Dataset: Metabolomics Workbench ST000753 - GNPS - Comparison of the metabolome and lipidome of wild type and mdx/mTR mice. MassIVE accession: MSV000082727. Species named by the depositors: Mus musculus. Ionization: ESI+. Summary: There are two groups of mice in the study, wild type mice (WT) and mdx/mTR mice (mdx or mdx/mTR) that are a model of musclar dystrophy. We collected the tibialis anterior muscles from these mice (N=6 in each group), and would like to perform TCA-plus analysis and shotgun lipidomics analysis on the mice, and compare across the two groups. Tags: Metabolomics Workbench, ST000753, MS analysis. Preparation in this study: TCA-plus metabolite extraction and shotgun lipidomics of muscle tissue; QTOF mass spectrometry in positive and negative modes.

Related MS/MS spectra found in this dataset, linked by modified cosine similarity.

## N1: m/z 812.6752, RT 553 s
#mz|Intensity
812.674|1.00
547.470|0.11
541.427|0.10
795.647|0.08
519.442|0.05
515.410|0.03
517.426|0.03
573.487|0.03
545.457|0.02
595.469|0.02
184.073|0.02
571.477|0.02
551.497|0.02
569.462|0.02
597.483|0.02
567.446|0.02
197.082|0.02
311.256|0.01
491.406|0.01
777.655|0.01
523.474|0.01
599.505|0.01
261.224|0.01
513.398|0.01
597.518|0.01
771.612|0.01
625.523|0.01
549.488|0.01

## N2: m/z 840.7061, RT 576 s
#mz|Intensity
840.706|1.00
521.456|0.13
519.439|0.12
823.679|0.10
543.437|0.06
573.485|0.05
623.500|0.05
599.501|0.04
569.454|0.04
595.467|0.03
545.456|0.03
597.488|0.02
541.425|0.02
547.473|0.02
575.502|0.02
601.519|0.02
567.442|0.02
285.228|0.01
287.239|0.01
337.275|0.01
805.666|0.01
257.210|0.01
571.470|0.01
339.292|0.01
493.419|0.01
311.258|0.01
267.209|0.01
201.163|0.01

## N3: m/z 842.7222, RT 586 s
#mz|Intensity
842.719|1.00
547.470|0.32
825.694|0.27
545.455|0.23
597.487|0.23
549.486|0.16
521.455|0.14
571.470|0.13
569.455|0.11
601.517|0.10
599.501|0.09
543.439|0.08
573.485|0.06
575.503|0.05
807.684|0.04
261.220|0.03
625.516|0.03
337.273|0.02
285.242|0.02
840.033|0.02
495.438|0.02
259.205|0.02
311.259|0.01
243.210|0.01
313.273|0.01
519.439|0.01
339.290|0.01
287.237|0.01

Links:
N2 to N3: +2.016, +H2
N1 to N3: +30.047, +C2H6

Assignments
N3: Level 3: TG 50:5 | C53H92O6 | [M+NH4]+. Only the total of carbons and double bonds is known.
N2: Level 3: TG 50:6 | C53H90O6 | [M+NH4]+. Only the total of carbons and double bonds is known.
N1: Level 3: TG 48:6 | C51H86O6 | [M+NH4]+.
